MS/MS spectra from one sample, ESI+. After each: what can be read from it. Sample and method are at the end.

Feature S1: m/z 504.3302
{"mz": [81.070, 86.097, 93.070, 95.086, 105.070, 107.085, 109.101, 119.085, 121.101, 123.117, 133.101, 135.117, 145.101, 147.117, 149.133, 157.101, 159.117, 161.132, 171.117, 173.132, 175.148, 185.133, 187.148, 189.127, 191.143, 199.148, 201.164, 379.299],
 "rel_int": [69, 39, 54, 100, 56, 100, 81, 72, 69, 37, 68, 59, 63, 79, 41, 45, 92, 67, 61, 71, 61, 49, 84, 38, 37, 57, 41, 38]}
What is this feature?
Composition C27H47NNaO6+; not identified further. Another ion of the same compound would help confirm this. Observed at 4.1 min.
Annotated peaks: 379.299 = C25H40NaO+; 201.164 = C15H21+; 199.148 = C15H19+; 191.143 = C13H19O+; 189.127 = C13H17O+; 187.148 = C14H19+; 185.133 = C14H17+; 175.148 = C13H19+; 173.132 = C13H17+; 171.117 = C13H15+; 161.132 = C12H17+; 159.117 = C12H15+; 157.101 = C12H13+; 149.133 = C11H17+; 135.117 = C10H15+; 123.117 = C9H15+; 119.085 = C9H11+; 109.101 = C8H13+; 107.085 = C8H11+; 105.070 = C8H9+; 95.086 = C7H11+; 93.070 = C7H9+; 86.097 = C5H12N+; 81.070 = C6H9+

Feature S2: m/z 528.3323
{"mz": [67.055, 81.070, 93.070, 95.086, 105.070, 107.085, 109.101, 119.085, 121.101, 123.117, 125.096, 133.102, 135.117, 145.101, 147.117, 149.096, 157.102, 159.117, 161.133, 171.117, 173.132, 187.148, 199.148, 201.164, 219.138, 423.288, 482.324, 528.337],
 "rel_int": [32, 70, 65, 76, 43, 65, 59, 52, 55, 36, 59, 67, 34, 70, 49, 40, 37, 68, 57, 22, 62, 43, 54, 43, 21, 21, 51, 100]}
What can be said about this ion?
Formula C28H49NO6S ([M+H]+), rings plus double bonds: 5. No structure assigned. Observed at 4.1 min.
Annotated peaks: 528.337 = C28H50NO6S+ (precursor); 423.288 = C28H39O3+; 219.138 = C14H19O2+; 201.164 = C15H21+; 199.148 = C15H19+; 187.148 = C14H19+; 173.132 = C13H17+; 171.117 = C13H15+; 161.133 = C12H17+; 159.117 = C12H15+; 157.102 = C12H13+; 149.096 = C10H13O+; 135.117 = C10H15+; 125.096 = C8H13O+; 123.117 = C9H15+; 119.085 = C9H11+; 109.101 = C8H13+; 107.085 = C8H11+; 105.070 = C8H9+; 95.086 = C7H11+; 93.070 = C7H9+; 81.070 = C6H9+; 67.055 = C5H7+

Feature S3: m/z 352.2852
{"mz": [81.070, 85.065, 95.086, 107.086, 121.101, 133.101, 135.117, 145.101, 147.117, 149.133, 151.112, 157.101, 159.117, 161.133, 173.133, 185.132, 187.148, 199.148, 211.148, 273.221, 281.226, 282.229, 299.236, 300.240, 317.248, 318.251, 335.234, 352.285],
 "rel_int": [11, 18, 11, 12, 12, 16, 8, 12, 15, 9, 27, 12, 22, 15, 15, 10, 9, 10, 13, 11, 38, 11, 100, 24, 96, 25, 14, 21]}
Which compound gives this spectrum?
Likely formula C21H34O3 ([M+NH4]+, ion C21H38NO3+). Likely class: Steroids and steroid derivatives. Observed at 4.2 min.
Annotated peaks: 352.285 = C21H38NO3+ (precursor); 317.248 = C21H33O2+; 299.236 = C21H31O+; 281.226 = C21H29+; 273.221 = C19H29O+; 187.148 = C14H19+; 185.132 = C14H17+; 173.133 = C13H17+; 161.133 = C12H17+; 159.117 = C12H15+; 157.101 = C12H13+; 151.112 = C10H15O+; 149.133 = C11H17+; 135.117 = C10H15+; 107.086 = C8H11+; 95.086 = C7H11+; 85.065 = C5H9O+; 81.070 = C6H9+
Ranked candidates for C21H34O3 [M+NH4]+: 5alpha-pregnan-3alpha,11beta-diol-20-one, CC(=O)C1CCC2C3CCC4CC(O)CCC4(C)C3C(O)CC12C 0.14; CC(=O)C1CCC2C3CC(O)C4CC(O)CCC4(C)C3CCC12C 0.10; 3alpha,12alpha-Dihydroxy-5beta-pregnan-20-one, CC(=O)C1CCC2C3CCC4CC(O)CCC4(C)C3CC(O)C12C 0.04; CC(=O)C1(O)CCC2C3CCC4CC(O)CCC4(C)C3CCC21C 0.04; other 0.68

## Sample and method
Source: Mus musculus
Instrument: Q Exactive
Preparation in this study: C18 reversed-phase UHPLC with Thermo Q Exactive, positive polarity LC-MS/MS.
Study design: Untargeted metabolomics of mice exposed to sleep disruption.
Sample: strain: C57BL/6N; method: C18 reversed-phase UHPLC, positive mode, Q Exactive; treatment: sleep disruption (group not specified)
Project: ONR MouseStudy
Repository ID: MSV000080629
